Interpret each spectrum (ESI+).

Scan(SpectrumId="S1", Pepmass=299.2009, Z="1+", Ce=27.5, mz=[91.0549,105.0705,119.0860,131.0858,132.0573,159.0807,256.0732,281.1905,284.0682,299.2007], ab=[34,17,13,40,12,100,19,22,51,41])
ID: The ion is C20H27O2+. Estimated probability 1.00.
Peaks: 299.2007: C20H27O2+ precursor; 281.1905: C20H25O+ loss of H2O; 159.0807: C11H11O+; 132.0573: C9H8O+•; 131.0858: C10H11+; 119.0860: C9H11+; 105.0705: C8H9+; 91.0549: C7H7+

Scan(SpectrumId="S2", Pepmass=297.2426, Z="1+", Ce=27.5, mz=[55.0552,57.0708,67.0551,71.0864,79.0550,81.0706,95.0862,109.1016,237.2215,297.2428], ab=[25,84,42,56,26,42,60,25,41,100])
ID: The ion is C18H33O3+. Estimated probability 1.00.
Peaks: 297.2428: C18H33O3+ precursor; 237.2215: C16H29O+ loss of C2H4O2; 109.1016: C8H13+; 95.0862: C7H11+; 81.0706: C6H9+; 79.0550: C6H7+; 71.0864: C5H11+; 67.0551: C5H7+; 57.0708: C4H9+; 55.0552: C4H7+

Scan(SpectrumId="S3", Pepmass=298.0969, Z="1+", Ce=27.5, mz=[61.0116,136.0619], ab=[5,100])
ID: C11H15N5O3S, seen as [M+H]+. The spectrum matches 5'-methylthioadenosine, CSCC1OC(n2cnc3c(N)ncnc32)C(O)C1O (MSI level 2).
Peaks: 136.0619: C5H6N5+ protonated adenine; 61.0116: C2H5S+

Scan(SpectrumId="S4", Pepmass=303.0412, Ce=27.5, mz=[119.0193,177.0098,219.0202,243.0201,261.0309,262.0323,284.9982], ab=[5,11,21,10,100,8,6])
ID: Unknown.

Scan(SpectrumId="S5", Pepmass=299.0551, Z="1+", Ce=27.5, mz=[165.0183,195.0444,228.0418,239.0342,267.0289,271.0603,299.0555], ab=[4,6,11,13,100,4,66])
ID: Level 3: related to the [M+H]+ ion of Sydowinin a, COC(=O)c1cccc2oc3cc(CO)cc(O)c3c(=O)c12, with -H2 (-2.0157 Da). So [M+H]+ of C16H10O6. Treat the relationship as a lead only.
Peaks: 299.0555: C16H11O6+ precursor; 195.0444: C13H7O2+

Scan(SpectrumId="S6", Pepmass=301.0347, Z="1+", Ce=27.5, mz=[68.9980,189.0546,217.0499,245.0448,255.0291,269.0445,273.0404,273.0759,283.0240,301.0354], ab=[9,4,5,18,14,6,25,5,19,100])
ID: The ion is C15H9O7+. Estimated probability 0.99.
Peaks: 301.0354: C15H9O7+ precursor; 273.0404: C14H9O6+ loss of CO; 245.0448: C13H9O5+ loss of C2O2; 217.0499: C12H9O4+ loss of C3O3; 68.9980: C3HO2+

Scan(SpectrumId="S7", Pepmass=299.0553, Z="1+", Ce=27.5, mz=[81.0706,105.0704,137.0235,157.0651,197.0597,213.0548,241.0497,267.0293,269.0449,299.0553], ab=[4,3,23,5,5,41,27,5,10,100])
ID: Likely formula C16H10O6 ([M+H]+, ion C16H11O6+). Estimated probability 0.97.
Peaks: 299.0553: C16H11O6+ precursor; 269.0449: C15H9O5+ loss of CH2O; 241.0497: C14H9O4+ loss of C2H2O2; 213.0548: C13H9O3+ loss of C3H2O3; 197.0597: C13H9O2+; 137.0235: C7H5O3+

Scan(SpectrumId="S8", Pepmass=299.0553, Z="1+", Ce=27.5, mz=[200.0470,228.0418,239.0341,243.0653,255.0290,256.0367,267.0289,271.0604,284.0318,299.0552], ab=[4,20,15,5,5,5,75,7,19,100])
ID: Likely formula C16H10O6 ([M+H]+, ion C16H11O6+). Estimated probability 0.88.
Possible structures for C16H10O6 [M+H]+ (probability): 3'-Methoxycoumestrol, COc1cc2c(cc1O)oc1c3ccc(O)cc3oc(=O)c21 0.15; 3,8-dihydroxy-9-methoxy-[1]benzofuro[3,2-c]chromen-6-one, COc1cc2oc3c4ccc(O)cc4oc(=O)c3c2cc1O 0.05; none of these 0.80
Peaks: 299.0552: C16H11O6+ precursor; 284.0318: C15H8O6+•; 271.0604: C15H11O5+ loss of CO; 243.0653: C14H11O4+ loss of C2O2; 228.0418: C13H8O4+•

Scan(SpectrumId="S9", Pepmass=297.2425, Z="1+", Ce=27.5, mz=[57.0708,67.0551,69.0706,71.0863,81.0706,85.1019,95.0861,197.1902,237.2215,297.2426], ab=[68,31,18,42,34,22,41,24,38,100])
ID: The ion is C18H33O3+. Estimated probability 1.00.
Peaks: 297.2426: C18H33O3+ precursor; 237.2215: C16H29O+ loss of C2H4O2; 197.1902: C13H25O+; 95.0861: C7H11+; 85.1019: C6H13+; 81.0706: C6H9+; 71.0863: C5H11+; 69.0706: C5H9+; 67.0551: C5H7+; 57.0708: C4H9+

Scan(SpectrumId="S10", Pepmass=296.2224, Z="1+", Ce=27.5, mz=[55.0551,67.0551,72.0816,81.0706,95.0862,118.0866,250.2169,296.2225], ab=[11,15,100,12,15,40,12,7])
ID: The ion is C17H30NO3+. Class: Carboxylic acids and derivatives. Estimated probability 0.99.
Peaks: 296.2225: C17H30NO3+ precursor; 250.2169: C16H28NO+ loss of CH2O2; 118.0866: C5H12NO2+; 95.0862: C7H11+; 81.0706: C6H9+; 72.0816: C4H10N+; 67.0551: C5H7+; 55.0551: C4H7+

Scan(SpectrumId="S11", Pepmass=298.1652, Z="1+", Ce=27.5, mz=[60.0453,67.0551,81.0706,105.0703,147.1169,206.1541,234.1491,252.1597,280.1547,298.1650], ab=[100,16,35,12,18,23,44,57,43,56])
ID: The ion is C15H24NO5+. Estimated probability 1.00.
Peaks: 298.1650: C15H24NO5+ precursor; 280.1547: C15H22NO4+ loss of H2O; 252.1597: C14H22NO3+ loss of CH2O2; 234.1491: C14H20NO2+ loss of CH2O2 + H2O; 206.1541: C13H20NO+ loss of C2H4O4; 147.1169: C11H15+; 105.0703: C8H9+; 81.0706: C6H9+; 67.0551: C5H7+; 60.0453: C2H6NO+

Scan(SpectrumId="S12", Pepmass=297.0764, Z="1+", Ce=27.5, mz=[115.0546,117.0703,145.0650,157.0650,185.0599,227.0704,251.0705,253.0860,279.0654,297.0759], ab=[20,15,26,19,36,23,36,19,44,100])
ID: The ion is C17H13O5+. Estimated probability 0.99.
Peaks: 297.0759: C17H13O5+ precursor; 279.0654: C17H11O4+ loss of H2O; 253.0860: C16H13O3+ loss of CO2; 251.0705: C16H11O3+ loss of CH2O2; 227.0704: C14H11O3+ loss of C3H2O2; 185.0599: C12H9O2+; 157.0650: C11H9O+; 145.0650: C10H9O+; 117.0703: C9H9+; 115.0546: C9H7+

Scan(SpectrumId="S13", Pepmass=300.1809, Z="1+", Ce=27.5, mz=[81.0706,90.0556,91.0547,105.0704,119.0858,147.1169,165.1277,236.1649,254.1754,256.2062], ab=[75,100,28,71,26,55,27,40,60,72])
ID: The ion is C15H26NO5+. Estimated probability 1.00.
Peaks: 254.1754: C14H24NO3+ loss of CH2O2; 236.1649: C14H22NO2+ loss of CH2O2 + H2O; 165.1277: C11H17O+; 147.1169: C11H15+; 119.0858: C9H11+; 105.0704: C8H9+; 91.0547: C7H7+; 90.0556: C3H8NO2+; 81.0706: C6H9+

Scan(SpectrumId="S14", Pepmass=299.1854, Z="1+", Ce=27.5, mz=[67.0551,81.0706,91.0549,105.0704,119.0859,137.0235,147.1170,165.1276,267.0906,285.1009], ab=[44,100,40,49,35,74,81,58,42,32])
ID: The ion is C16H27O5+. Estimated probability 0.98.
Peaks: 165.1276: C11H17O+; 147.1170: C11H15+; 137.0235: C7H5O3+; 119.0859: C9H11+; 105.0704: C8H9+; 91.0549: C7H7+; 81.0706: C6H9+; 67.0551: C5H7+

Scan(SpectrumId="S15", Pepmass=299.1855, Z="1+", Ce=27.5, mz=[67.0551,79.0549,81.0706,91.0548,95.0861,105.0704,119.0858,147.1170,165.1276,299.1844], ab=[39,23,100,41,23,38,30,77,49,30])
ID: The ion is C16H27O5+. Estimated probability 0.98.
Peaks: 299.1844: C16H27O5+ precursor; 165.1276: C11H17O+; 147.1170: C11H15+; 119.0858: C9H11+; 105.0704: C8H9+; 95.0861: C7H11+; 91.0548: C7H7+; 81.0706: C6H9+; 79.0549: C6H7+; 67.0551: C5H7+

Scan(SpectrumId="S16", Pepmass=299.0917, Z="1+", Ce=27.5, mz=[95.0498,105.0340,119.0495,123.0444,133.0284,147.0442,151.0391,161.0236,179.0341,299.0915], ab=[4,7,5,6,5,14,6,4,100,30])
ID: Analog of 2',4-Dihydroxychalcone (O=C(C=Cc1ccc(O)cc1)c1ccccc1O); mass difference +58.0055, +C2H2O2. Formula C17H14O5, [M+H]+. Treat the relationship as a lead only.
Peaks: 299.0915: C17H15O5+ precursor; 179.0341: C9H7O4+; 151.0391: C8H7O3+; 147.0442: C9H7O2+; 123.0444: C7H7O2+; 119.0495: C8H7O+; 95.0498: C6H7O+

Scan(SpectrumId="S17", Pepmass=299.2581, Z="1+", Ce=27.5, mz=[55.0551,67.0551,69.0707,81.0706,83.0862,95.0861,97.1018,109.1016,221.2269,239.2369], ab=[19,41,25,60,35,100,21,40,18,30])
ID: The ion is C18H35O3+. Estimated probability 1.00.
Peaks: 239.2369: C16H31O+ loss of C2H4O2; 221.2269: C16H29+ loss of C2H6O3; 109.1016: C8H13+; 97.1018: C7H13+; 95.0861: C7H11+; 83.0862: C6H11+; 81.0706: C6H9+; 69.0707: C5H9+; 67.0551: C5H7+; 55.0551: C4H7+

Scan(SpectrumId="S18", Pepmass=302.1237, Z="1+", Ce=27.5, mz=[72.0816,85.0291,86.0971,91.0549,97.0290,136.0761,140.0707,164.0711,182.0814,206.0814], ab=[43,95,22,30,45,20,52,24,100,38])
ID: Likely formula C13H19NO7 ([M+H]+, ion C13H20NO7+). Estimated probability 0.96.
Possible structures for C13H19NO7 [M+H]+ (probability): CCC1=C(C)C(=O)N(C2OC(CO)C(O)C(O)C2O)C1=O 0.35; none of these 0.65
Peaks: 206.0814: C11H12NO3+ loss of C2H8O4; 182.0814: C9H12NO3+; 164.0711: C9H10NO2+; 140.0707: C7H10NO2+; 136.0761: C8H10NO+; 97.0290: C5H5O2+; 91.0549: C7H7+; 86.0971: C5H12N+; 85.0291: C4H5O2+; 72.0816: C4H10N+

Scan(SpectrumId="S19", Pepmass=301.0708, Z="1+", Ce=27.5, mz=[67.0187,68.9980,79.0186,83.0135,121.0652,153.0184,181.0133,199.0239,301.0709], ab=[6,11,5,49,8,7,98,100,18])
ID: The ion is C16H13O6+. Estimated probability 0.99.
Peaks: 301.0709: C16H13O6+ precursor; 199.0239: C8H7O6+; 181.0133: C8H5O5+; 153.0184: C7H5O4+; 121.0652: C8H9O+; 83.0135: C4H3O2+; 79.0186: C5H3O+; 68.9980: C3HO2+; 67.0187: C4H3O+

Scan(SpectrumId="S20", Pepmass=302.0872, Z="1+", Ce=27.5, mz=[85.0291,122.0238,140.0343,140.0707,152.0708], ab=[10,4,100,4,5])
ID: Likely formula C12H15NO8 ([M+H]+, ion C12H16NO8+). Estimated probability 0.96.
Possible structures for C12H15NO8 [M+H]+ (probability): O=C(O)c1cn(C2OC(CO)C(O)C(O)C2O)ccc1=O (in silico) 0.10; O=C(O)c1cnccc1OC1OC(CO)C(O)C(O)C1O 0.07; none of these 0.83
Peaks: 152.0708: C8H10NO2+; 140.0707: C7H10NO2+; 140.0343: C6H6NO3+; 122.0238: C6H4NO2+; 85.0291: C4H5O2+

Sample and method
Species named by the depositors: Rhynchosia volubilis
Mass spectrometer: Q Exactive
Dataset: Reference metabolome of Rhynchosia volubilis, several tissues, redundant spectra removed
